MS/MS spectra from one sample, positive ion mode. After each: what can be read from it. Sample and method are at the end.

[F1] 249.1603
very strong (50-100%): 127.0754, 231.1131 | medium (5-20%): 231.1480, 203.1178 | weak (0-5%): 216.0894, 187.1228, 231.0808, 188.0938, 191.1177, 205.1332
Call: Composition C14H21N2O2+; not identified further. Estimated probability 0.99. Retention time: 41 s.
Assigned peaks: m/z 203.1178 C12H15N2O+ loss of C2H6O; m/z 127.0754 C7H11O2+

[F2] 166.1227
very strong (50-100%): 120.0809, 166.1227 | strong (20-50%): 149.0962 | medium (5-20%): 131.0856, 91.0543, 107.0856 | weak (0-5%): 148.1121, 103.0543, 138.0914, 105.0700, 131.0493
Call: Composition C10H16NO+; not identified further. Estimated probability 1.00. Retention time: 69 s.
Assigned peaks: m/z 166.1227 C10H16NO+ precursor; m/z 149.0962 C10H13O+ loss of NH3; m/z 131.0856 C10H11+ loss of H2O + NH3; m/z 120.0809 C8H10N+ loss of C2H6O; m/z 107.0856 C8H11+ loss of C2H5NO; m/z 91.0543 C7H7+ loss of C3H9NO

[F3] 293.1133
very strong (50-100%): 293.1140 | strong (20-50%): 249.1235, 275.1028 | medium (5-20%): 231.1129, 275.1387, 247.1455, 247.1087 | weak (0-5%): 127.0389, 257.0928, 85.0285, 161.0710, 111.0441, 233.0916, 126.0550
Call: Composition C14H17N2O5+; not identified further. Estimated probability 1.00. Retention time: 82 s.
Assigned peaks: m/z 293.1140 C14H17N2O5+ precursor; m/z 275.1028 C14H15N2O4+ loss of H2O; m/z 257.0928 C14H13N2O3+ loss of 2 H2O; m/z 249.1235 C13H17N2O3+ loss of CO2; m/z 247.1087 C13H15N2O3+ loss of CH2O2; m/z 233.0916 C12H13N2O3+ loss of C2H4O2; m/z 231.1129 C13H15N2O2+ loss of CH2O3; m/z 161.0710 C9H9N2O+; m/z 127.0389 C6H7O3+; m/z 126.0550 C6H8NO2+; m/z 111.0441 C6H7O2+; m/z 85.0285 C4H5O2+

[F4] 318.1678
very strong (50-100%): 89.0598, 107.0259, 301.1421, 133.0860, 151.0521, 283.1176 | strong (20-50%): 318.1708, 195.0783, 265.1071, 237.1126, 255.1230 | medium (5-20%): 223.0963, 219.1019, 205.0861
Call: Composition C12H29ClNO6+; not identified further. Estimated probability 0.92. Retention time: 265 s.
Assigned peaks: m/z 318.1708 C12H29ClNO6+ precursor; m/z 301.1421 C12H26ClO6+ loss of NH3; m/z 151.0521 C6H12ClO2+; m/z 133.0860 C6H13O3+; m/z 107.0259 C4H8ClO+; m/z 89.0598 C4H9O2+

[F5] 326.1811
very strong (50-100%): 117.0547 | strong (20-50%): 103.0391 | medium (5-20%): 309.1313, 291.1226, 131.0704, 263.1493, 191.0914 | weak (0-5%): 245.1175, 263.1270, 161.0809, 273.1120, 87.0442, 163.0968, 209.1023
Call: Ion C13H28NO8+, likely [M+NH4]+ of C13H24O8; structure open. Estimated probability 0.97. Retention time: 285 s.
Assigned peaks: m/z 263.1493 C12H23O6+ loss of CH5NO2; m/z 191.0914 C8H15O5+; m/z 131.0704 C6H11O3+; m/z 117.0547 C5H9O3+; m/z 103.0391 C4H7O3+

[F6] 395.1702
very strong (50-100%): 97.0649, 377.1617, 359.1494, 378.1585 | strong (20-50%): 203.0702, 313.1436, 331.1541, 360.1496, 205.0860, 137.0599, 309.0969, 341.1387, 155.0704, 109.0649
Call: Ion C20H27O8+, likely [M+H]+ of C20H26O8; structure open. Estimated probability 0.91. Retention time: 286 s.
Assigned peaks: m/z 359.1494 C20H23O6+ loss of 2 H2O; m/z 341.1387 C20H21O5+ loss of 3 H2O; m/z 331.1541 C19H23O5+ loss of CH2O2 + H2O; m/z 313.1436 C19H21O4+ loss of CH6O4; m/z 309.0969 C15H17O7+ loss of C5H10O; m/z 205.0860 C12H13O3+; m/z 203.0702 C12H11O3+; m/z 155.0704 C8H11O3+; m/z 137.0599 C8H9O2+; m/z 109.0649 C7H9O+; m/z 97.0649 C6H9O+

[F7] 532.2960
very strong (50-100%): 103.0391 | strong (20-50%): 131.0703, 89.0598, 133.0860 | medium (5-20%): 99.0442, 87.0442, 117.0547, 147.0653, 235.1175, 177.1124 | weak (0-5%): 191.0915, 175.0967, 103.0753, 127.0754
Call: Ion C22H46NO13+, likely [M+NH4]+ of C22H42O13; structure open. Class: Carboxylic acids and derivatives. Estimated probability 0.95. Retention time: 301 s.
Assigned peaks: m/z 235.1175 C10H19O6+; m/z 191.0915 C8H15O5+; m/z 177.1124 C8H17O4+; m/z 175.0967 C8H15O4+; m/z 147.0653 C6H11O4+; m/z 133.0860 C6H13O3+; m/z 131.0703 C6H11O3+; m/z 127.0754 C7H11O2+; m/z 117.0547 C5H9O3+; m/z 103.0753 C5H11O2+; m/z 103.0391 C4H7O3+; m/z 99.0442 C5H7O2+; m/z 89.0598 C4H9O2+; m/z 87.0442 C4H7O2+
Structure candidates for C22H42O13 [M+NH4]+, most likely first: COC(=O)CCOCCOCCOCCOCCOCCOCCOCCOCCOCC(=O)O: 21%; O=CCOCCOCCOCCOCCOCCOCCOCCOCCOCCOCC(=O)O: 18%; COC(=O)COCCOCCOCCOCCOCCOCCOCCOCCOCC(=O)OC: 6%; CC(=O)OCCOCCOCCOCCOCCOCCOCCOCCOCCOCC(=O)O: 6%; other: 49%

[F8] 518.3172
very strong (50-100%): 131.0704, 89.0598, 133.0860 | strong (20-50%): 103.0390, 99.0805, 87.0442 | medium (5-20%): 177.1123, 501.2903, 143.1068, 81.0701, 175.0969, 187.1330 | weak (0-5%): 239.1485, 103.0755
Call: Ion C22H48NO12+, likely [M+NH4]+ of C22H44O12; structure open. Class: Carboxylic acids and derivatives. Estimated probability 0.96. Retention time: 304 s.
Assigned peaks: m/z 501.2903 C22H45O12+ loss of NH3; m/z 239.1485 C10H23O6+; m/z 187.1330 C10H19O3+; m/z 177.1123 C8H17O4+; m/z 175.0969 C8H15O4+; m/z 143.1068 C8H15O2+; m/z 133.0860 C6H13O3+; m/z 131.0704 C6H11O3+; m/z 103.0755 C5H11O2+; m/z 103.0390 C4H7O3+; m/z 99.0805 C6H11O+; m/z 89.0598 C4H9O2+; m/z 87.0442 C4H7O2+; m/z 81.0701 C6H9+
Structure candidates for C22H44O12 [M+NH4]+, most likely first: CCOC(=O)COCCOCCOCCOCCOCCOCCOCCOCCOCCO (in silico): 16%; COC(=O)CCOCCOCCOCCOCCOCCOCCOCCOCCOCCO: 4%; other: 80%

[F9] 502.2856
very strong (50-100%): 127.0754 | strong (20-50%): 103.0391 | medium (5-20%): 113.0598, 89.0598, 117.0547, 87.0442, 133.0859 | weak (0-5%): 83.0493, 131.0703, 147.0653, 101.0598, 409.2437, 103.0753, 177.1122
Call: Ion C21H44NO12+, likely [M+NH4]+ of C21H40O12; structure open. Estimated probability 0.96. Retention time: 308 s.
Assigned peaks: m/z 133.0859 C6H13O3+; m/z 127.0754 C7H11O2+; m/z 117.0547 C5H9O3+; m/z 113.0598 C6H9O2+; m/z 103.0391 C4H7O3+; m/z 89.0598 C4H9O2+; m/z 87.0442 C4H7O2+

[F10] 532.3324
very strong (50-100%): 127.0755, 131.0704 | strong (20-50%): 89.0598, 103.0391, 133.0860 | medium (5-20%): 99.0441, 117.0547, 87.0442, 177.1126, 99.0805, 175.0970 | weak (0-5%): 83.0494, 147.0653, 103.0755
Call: Ion C23H50NO12+, likely [M+NH4]+ of C23H46O12; structure open. Estimated probability 0.97. Retention time: 310 s.
Assigned peaks: m/z 177.1126 C8H17O4+; m/z 175.0970 C8H15O4+; m/z 133.0860 C6H13O3+; m/z 131.0704 C6H11O3+; m/z 127.0755 C7H11O2+; m/z 117.0547 C5H9O3+; m/z 103.0391 C4H7O3+; m/z 99.0805 C6H11O+; m/z 99.0441 C5H7O2+; m/z 89.0598 C4H9O2+; m/z 87.0442 C4H7O2+; m/z 83.0494 C5H7O+

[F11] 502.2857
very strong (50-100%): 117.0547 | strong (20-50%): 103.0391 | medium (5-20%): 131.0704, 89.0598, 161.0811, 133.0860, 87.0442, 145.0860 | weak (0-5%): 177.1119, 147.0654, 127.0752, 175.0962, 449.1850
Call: Ion C21H44NO12+, likely [M+NH4]+ of C21H40O12; structure open. Class: Carboxylic acids and derivatives. Estimated probability 0.94. Retention time: 332 s.
Assigned peaks: m/z 161.0811 C7H13O4+; m/z 145.0860 C7H13O3+; m/z 133.0860 C6H13O3+; m/z 131.0704 C6H11O3+; m/z 117.0547 C5H9O3+; m/z 103.0391 C4H7O3+; m/z 89.0598 C4H9O2+; m/z 87.0442 C4H7O2+
Structure candidates for C21H40O12 [M+NH4]+, most likely first: COC(=O)CCOCCOCCOCCOCCOCCOCCOCCOCC(=O)OC: 12%; CCOC(=O)COCCOCCOCCOCCOCCOCCOCCOCC(=O)OC (in silico): 11%; COC(=O)CCOCCOCCOCCOCCOCCOCCOCCOCCC(=O)O: 6%; CCOC(=O)CCOCCOCCOCCOCCOCCOCCOCCOCC(=O)O: 4%; other: 67%

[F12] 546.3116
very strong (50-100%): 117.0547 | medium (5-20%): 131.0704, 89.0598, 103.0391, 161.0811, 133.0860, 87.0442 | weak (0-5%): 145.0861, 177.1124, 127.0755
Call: Ion C23H48NO13+, likely [M+NH4]+ of C23H44O13; structure open. Class: Carboxylic acids and derivatives. Estimated probability 0.95. Retention time: 340 s.
Assigned peaks: m/z 161.0811 C7H13O4+; m/z 133.0860 C6H13O3+; m/z 131.0704 C6H11O3+; m/z 117.0547 C5H9O3+; m/z 103.0391 C4H7O3+; m/z 89.0598 C4H9O2+; m/z 87.0442 C4H7O2+
Structure candidates for C23H44O13 [M+NH4]+, most likely first: COC(=O)CCOCCOCCOCCOCCOCCOCCOCCOCCOCCC(=O)O: 18%; COC(=O)CCOCCOCCOCCOCCOCCOCCOCCOCCOCC(=O)OC: 6%; other: 76%

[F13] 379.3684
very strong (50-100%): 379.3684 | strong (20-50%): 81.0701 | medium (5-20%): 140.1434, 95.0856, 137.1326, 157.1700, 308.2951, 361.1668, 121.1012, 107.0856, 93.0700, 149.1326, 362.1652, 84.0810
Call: Ion C24H47N2O+, likely [M+H]+ of C24H46N2O; structure open. Estimated probability 0.77. Retention time: 352 s.
Assigned peaks: m/z 379.3684 C24H47N2O+ precursor; m/z 308.2951 C20H38NO+ loss of C4H9N; m/z 157.1700 C9H21N2+; m/z 149.1326 C11H17+; m/z 140.1434 C9H18N+; m/z 137.1326 C10H17+; m/z 121.1012 C9H13+; m/z 107.0856 C8H11+; m/z 95.0856 C7H11+; m/z 93.0700 C7H9+; m/z 84.0810 C5H10N+; m/z 81.0701 C6H9+

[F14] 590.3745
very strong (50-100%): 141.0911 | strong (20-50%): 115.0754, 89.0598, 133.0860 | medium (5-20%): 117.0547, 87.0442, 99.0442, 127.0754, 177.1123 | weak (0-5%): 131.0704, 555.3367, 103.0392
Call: Ion C26H56NO13+, likely [M+NH4]+ of C26H52O13; structure open. Estimated probability 0.99. Retention time: 356 s.
Assigned peaks: m/z 177.1123 C8H17O4+; m/z 141.0911 C8H13O2+; m/z 133.0860 C6H13O3+; m/z 127.0754 C7H11O2+; m/z 117.0547 C5H9O3+; m/z 115.0754 C6H11O2+; m/z 99.0442 C5H7O2+; m/z 89.0598 C4H9O2+; m/z 87.0442 C4H7O2+

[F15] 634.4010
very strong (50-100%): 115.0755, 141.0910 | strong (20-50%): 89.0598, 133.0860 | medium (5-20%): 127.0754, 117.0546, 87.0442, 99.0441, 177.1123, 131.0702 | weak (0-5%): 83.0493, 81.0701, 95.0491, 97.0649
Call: Ion C28H60NO14+, likely [M+NH4]+ of C28H56O14; structure open. Estimated probability 0.92. Retention time: 362 s.
Assigned peaks: m/z 177.1123 C8H17O4+; m/z 141.0910 C8H13O2+; m/z 133.0860 C6H13O3+; m/z 131.0702 C6H11O3+; m/z 127.0754 C7H11O2+; m/z 117.0546 C5H9O3+; m/z 115.0755 C6H11O2+; m/z 99.0441 C5H7O2+; m/z 89.0598 C4H9O2+; m/z 87.0442 C4H7O2+

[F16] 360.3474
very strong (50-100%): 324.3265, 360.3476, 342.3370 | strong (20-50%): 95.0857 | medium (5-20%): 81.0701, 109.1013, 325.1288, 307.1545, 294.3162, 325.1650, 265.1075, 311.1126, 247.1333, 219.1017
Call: Ion C21H46NO3+, likely [M+H]+ of C21H45NO3; structure open. Estimated probability 0.96. Retention time: 366 s.
Assigned peaks: m/z 360.3476 C21H46NO3+ precursor; m/z 342.3370 C21H44NO2+ loss of H2O; m/z 324.3265 C21H42NO+ loss of 2 H2O; m/z 294.3162 C20H40N+ loss of CH6O3; m/z 109.1013 C8H13+; m/z 95.0857 C7H11+; m/z 81.0701 C6H9+

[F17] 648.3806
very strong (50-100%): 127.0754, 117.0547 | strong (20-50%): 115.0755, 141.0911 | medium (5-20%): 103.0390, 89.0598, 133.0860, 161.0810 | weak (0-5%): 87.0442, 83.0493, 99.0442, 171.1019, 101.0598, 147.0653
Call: Ion C28H58NO15+, likely [M+NH4]+ of C28H54O15; structure open. Estimated probability 0.99. Retention time: 370 s.
Assigned peaks: m/z 161.0810 C7H13O4+; m/z 141.0911 C8H13O2+; m/z 133.0860 C6H13O3+; m/z 127.0754 C7H11O2+; m/z 117.0547 C5H9O3+; m/z 115.0755 C6H11O2+; m/z 103.0390 C4H7O3+; m/z 89.0598 C4H9O2+; m/z 87.0442 C4H7O2+; m/z 83.0493 C5H7O+

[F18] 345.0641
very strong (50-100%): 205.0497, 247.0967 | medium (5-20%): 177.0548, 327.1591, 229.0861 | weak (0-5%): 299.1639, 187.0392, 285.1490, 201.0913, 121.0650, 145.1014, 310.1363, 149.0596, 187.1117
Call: Ion C14H17O8S+, likely [M+H]+ of C14H16O8S; structure open. Estimated probability 0.92. Retention time: 384 s.
Assigned peaks: m/z 247.0967 C14H15O4+ loss of H2O4S; m/z 205.0497 C11H9O4+; m/z 177.0548 C10H9O3+

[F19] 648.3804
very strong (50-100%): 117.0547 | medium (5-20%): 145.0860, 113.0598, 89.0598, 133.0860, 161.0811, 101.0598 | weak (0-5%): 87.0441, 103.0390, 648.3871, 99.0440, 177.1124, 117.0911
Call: Ion C28H58NO15+, likely [M+NH4]+ of C28H54O15; structure open. Class: Carboxylic acids and derivatives. Estimated probability 0.98. Retention time: 392 s.
Assigned peaks: m/z 648.3871 C28H58NO15+ precursor; m/z 161.0811 C7H13O4+; m/z 145.0860 C7H13O3+; m/z 133.0860 C6H13O3+; m/z 117.0547 C5H9O3+; m/z 113.0598 C6H9O2+; m/z 101.0598 C5H9O2+; m/z 89.0598 C4H9O2+
Structure candidates for C28H54O15 [M+NH4]+, most likely first: CCOC(=O)CCOCCOCCOCCOCCOCCOCCOCCOCCOCCOCCOCC(=O)OC: 11%; COC(=O)CCOCCOCCOCCOCCOCCOCCOCCOCCOCCOCCOCCC(=O)OC: 7%; COC(=O)COCCOCCOCCOCCOCCOCCOCCOCCOCCOCCOCCOCC1CO1 (in silico): 6%; CCOC(=O)CCOCCOCCOCCOCCOCCOCCOCCOCCOCCOCCOCCC(=O)O: 4%; other: 72%

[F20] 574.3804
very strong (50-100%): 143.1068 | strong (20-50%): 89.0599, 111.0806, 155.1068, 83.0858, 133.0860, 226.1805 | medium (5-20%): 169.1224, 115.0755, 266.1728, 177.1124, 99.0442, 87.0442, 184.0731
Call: Composition C26H56NO12+; not identified further. Estimated probability 0.99. Retention time: 432 s.
Assigned peaks: m/z 226.1805 C13H24NO2+; m/z 177.1124 C8H17O4+; m/z 169.1224 C10H17O2+; m/z 155.1068 C9H15O2+; m/z 143.1068 C8H15O2+; m/z 133.0860 C6H13O3+; m/z 115.0755 C6H11O2+; m/z 111.0806 C7H11O+; m/z 99.0442 C5H7O2+; m/z 89.0599 C4H9O2+; m/z 87.0442 C4H7O2+; m/z 83.0858 C6H11+

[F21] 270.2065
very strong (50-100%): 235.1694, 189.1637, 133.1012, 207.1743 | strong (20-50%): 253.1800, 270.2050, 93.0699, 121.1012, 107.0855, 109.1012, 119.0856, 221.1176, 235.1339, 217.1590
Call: Ion C15H28NO3+, likely [M+NH4]+ of C15H24O3; structure open. Estimated probability 0.98. Retention time: 474 s.
Assigned peaks: m/z 270.2050 C15H28NO3+ precursor; m/z 253.1800 C15H25O3+ loss of NH3; m/z 235.1694 C15H23O2+ loss of H2O + NH3; m/z 217.1590 C15H21O+ loss of 2 H2O + NH3; m/z 207.1743 C14H23O+ loss of CH5NO2; m/z 189.1637 C14H21+ loss of CH7NO3; m/z 133.1012 C10H13+; m/z 121.1012 C9H13+; m/z 119.0856 C9H11+; m/z 109.1012 C8H13+; m/z 107.0855 C8H11+; m/z 93.0699 C7H9+

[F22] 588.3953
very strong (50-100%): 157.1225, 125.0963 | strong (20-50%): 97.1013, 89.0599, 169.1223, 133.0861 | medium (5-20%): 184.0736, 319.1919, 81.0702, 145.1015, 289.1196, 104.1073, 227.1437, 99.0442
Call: Ion C27H58NO12+, likely [M+NH4]+ of C27H54O12; structure open. Estimated probability 0.99. Retention time: 478 s.
Assigned peaks: m/z 227.1437 C16H19O+; m/z 184.0736 C9H12O4+•; m/z 169.1223 C10H17O2+; m/z 157.1225 C9H17O2+; m/z 145.1015 C11H13+; m/z 133.0861 C6H13O3+; m/z 125.0963 C8H13O+; m/z 99.0442 C5H7O2+; m/z 97.1013 C7H13+; m/z 89.0599 C4H9O2+; m/z 81.0702 C6H9+

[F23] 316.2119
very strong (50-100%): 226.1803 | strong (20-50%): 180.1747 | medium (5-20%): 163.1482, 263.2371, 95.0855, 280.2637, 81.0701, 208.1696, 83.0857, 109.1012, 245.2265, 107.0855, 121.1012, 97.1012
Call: Ion C16H30NO5+, likely [M+H]+ of C16H29NO5; structure open. Estimated probability 0.92. Retention time: 490 s.
Assigned peaks: m/z 226.1803 C13H24NO2+ loss of C3H6O3; m/z 208.1696 C13H22NO+; m/z 180.1747 C12H22N+; m/z 163.1482 C12H19+; m/z 121.1012 C9H13+; m/z 109.1012 C8H13+; m/z 107.0855 C8H11+; m/z 97.1012 C7H13+; m/z 95.0855 C7H11+; m/z 83.0857 C6H11+; m/z 81.0701 C6H9+
Structure candidates for C16H29NO5 [M+H]+, most likely first: CC(NC(=O)CCCCCCCCCCCC(=O)O)C(=O)O (in silico): 19%; other: 81%

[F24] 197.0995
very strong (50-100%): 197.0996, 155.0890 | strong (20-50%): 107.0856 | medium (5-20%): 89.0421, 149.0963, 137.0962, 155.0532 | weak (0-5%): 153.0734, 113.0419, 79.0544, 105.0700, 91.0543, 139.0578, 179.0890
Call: Composition C11H17OS+; not identified further. Estimated probability 0.92. Retention time: 509 s.
Assigned peaks: m/z 197.0996 C11H17OS+ precursor; m/z 155.0890 C9H15S+ loss of C2H2O; m/z 155.0532 C8H11OS+ loss of C3H6; m/z 153.0734 C9H13S+ loss of C2H4O; m/z 149.0963 C10H13O+ loss of CH4S; m/z 137.0962 C9H13O+ loss of C2H4S; m/z 113.0419 C6H9S+ loss of C5H8O; m/z 107.0856 C8H11+ loss of C3H6OS; m/z 89.0421 C4H9S+; m/z 79.0544 C6H7+

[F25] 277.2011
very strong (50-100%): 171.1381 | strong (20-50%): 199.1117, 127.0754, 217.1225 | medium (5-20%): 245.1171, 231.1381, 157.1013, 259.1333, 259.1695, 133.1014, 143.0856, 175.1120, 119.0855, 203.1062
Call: Ion C14H29O5+, likely [M+H]+ of C14H28O5; structure open. Estimated probability 0.97. Retention time: 513 s.
Assigned peaks: m/z 175.1120 C12H15O+; m/z 171.1381 C10H19O2+; m/z 143.0856 C11H11+; m/z 133.1014 C10H13+; m/z 127.0754 C7H11O2+; m/z 119.0855 C9H11+
Structure candidates for C14H28O5 [M+H]+, most likely first: 2-[2-(2-hydroxyethoxy)ethoxy]ethyl octanoate, CCCCCCCC(=O)OCCOCCOCCO: 18%; other: 82%

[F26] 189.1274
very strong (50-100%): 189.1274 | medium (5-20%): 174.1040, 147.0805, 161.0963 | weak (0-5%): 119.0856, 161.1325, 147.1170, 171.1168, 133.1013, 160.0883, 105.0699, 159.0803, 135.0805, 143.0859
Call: Composition C13H17O+; not identified further. Estimated probability 1.00. Retention time: 533 s.
Assigned peaks: m/z 189.1274 C13H17O+ precursor; m/z 174.1040 C12H14O+•; m/z 171.1168 C13H15+ loss of H2O; m/z 161.1325 C12H17+ loss of CO; m/z 161.0963 C11H13O+ loss of C2H4; m/z 160.0883 C11H12O+•; m/z 159.0803 C11H11O+ loss of C2H6; m/z 147.1170 C11H15+ loss of C2H2O; m/z 147.0805 C10H11O+ loss of C3H6; m/z 143.0859 C11H11+ loss of C2H6O; m/z 135.0805 C9H11O+ loss of C4H6; m/z 133.1013 C10H13+ loss of C3H4O; m/z 119.0856 C9H11+ loss of C4H6O; m/z 105.0699 C8H9+ loss of C5H8O

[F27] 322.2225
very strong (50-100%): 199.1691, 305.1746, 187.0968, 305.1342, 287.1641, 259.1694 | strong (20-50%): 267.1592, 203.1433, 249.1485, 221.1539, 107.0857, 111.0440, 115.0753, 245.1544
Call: Ion C15H32NO6+, likely [M+NH4]+ of C15H28O6; structure open. Estimated probability 0.93. Retention time: 558 s.
Assigned peaks: m/z 221.1539 C14H21O2+; m/z 203.1433 C14H19O+; m/z 199.1691 C12H23O2+; m/z 115.0753 C6H11O2+; m/z 111.0440 C6H7O2+; m/z 107.0857 C8H11+

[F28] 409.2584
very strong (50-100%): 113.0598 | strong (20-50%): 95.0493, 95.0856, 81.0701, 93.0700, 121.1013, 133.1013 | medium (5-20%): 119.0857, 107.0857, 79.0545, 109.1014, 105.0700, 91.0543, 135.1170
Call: Composition C23H37O6+; not identified further. Estimated probability 1.00. Retention time: 565 s.
Assigned peaks: m/z 135.1170 C10H15+; m/z 133.1013 C10H13+; m/z 121.1013 C9H13+; m/z 119.0857 C9H11+; m/z 113.0598 C6H9O2+; m/z 109.1014 C8H13+; m/z 107.0857 C8H11+; m/z 105.0700 C8H9+; m/z 95.0856 C7H11+; m/z 95.0493 C6H7O+; m/z 93.0700 C7H9+; m/z 91.0543 C7H7+; m/z 81.0701 C6H9+; m/z 79.0545 C6H7+

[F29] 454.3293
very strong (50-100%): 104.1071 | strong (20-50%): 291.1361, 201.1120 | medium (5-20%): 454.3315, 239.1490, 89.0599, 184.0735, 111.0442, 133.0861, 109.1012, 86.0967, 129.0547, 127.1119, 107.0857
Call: Ion C22H49NO6P+, likely [M+H]+ of C22H48NO6P; structure open. Class: Glycerophospholipids. Estimated probability 0.98. Retention time: 580 s.
Assigned peaks: m/z 454.3315 C22H49NO6P+ precursor; m/z 184.0735 C5H15NO4P+; m/z 129.0547 C6H9O3+; m/z 127.1119 C8H15O+; m/z 111.0442 C6H7O2+; m/z 109.1012 C8H13+; m/z 107.0857 C8H11+; m/z 104.1071 C5H14NO+; m/z 86.0967 C5H12N+

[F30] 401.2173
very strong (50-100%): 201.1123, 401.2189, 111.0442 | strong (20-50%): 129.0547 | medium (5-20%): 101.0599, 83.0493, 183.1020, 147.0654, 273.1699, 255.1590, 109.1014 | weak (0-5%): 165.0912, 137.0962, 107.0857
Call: Composition C20H33O8+; not identified further. Estimated probability 0.99. Retention time: 580 s.
Assigned peaks: m/z 401.2189 C20H33O8+ precursor; m/z 273.1699 C14H25O5+; m/z 255.1590 C14H23O4+; m/z 201.1123 C10H17O4+; m/z 183.1020 C10H15O3+; m/z 165.0912 C10H13O2+; m/z 147.0654 C6H11O4+; m/z 137.0962 C9H13O+; m/z 129.0547 C6H9O3+; m/z 111.0442 C6H7O2+; m/z 109.1014 C8H13+; m/z 101.0599 C5H9O2+; m/z 83.0493 C5H7O+

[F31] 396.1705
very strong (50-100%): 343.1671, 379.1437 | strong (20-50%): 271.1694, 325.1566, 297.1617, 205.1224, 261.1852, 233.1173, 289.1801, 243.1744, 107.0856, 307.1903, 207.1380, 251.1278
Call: Composition C18H32Cl2NO4+; not identified further. Estimated probability 0.91. Retention time: 603 s.
Assigned peaks: m/z 379.1437 C18H29Cl2O4+ loss of NH3; m/z 297.1617 C17H26ClO2+ loss of CH6ClNO2; m/z 261.1852 C17H25O2+; m/z 243.1744 C17H23O+; m/z 207.1380 C13H19O2+; m/z 205.1224 C13H17O2+; m/z 107.0856 C8H11+

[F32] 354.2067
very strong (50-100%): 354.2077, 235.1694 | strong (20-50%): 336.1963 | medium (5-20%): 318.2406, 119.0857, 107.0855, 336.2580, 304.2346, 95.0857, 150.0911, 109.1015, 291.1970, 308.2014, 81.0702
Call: Composition C22H28NO3+; not identified further. Estimated probability 1.00. Retention time: 608 s.
Assigned peaks: m/z 354.2077 C22H28NO3+ precursor; m/z 336.1963 C22H26NO2+ loss of H2O; m/z 308.2014 C21H26NO+ loss of CH2O2; m/z 235.1694 C15H23O2+; m/z 150.0911 C9H12NO+; m/z 119.0857 C9H11+; m/z 109.1015 C8H13+; m/z 107.0855 C8H11+; m/z 95.0857 C7H11+; m/z 81.0702 C6H9+

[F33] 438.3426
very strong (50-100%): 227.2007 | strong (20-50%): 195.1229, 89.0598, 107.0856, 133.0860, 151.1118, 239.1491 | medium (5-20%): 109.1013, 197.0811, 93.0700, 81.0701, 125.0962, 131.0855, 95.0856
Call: Ion C22H48NO7+, likely [M+NH4]+ of C22H44O7; structure open. Estimated probability 0.94. Retention time: 631 s.
Assigned peaks: m/z 239.1491 C10H23O6+; m/z 227.2007 C14H27O2+; m/z 197.0811 C10H13O4+; m/z 195.1229 C8H19O5+; m/z 151.1118 C10H15O+; m/z 133.0860 C6H13O3+; m/z 131.0855 C10H11+; m/z 125.0962 C8H13O+; m/z 109.1013 C8H13+; m/z 107.0856 C8H11+; m/z 95.0856 C7H11+; m/z 93.0700 C7H9+; m/z 89.0598 C4H9O2+; m/z 81.0701 C6H9+
Structure candidates for C22H44O7 [M+NH4]+, most likely first: CCCCCCCCCCCC(=O)OCCOCCOCCOCCOCCO: 44%; other: 56%

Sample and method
Source given for the study: Ocean Environmental Samples
Mass spectrometer: Q Exactive
Method: Q Exactive
Dataset: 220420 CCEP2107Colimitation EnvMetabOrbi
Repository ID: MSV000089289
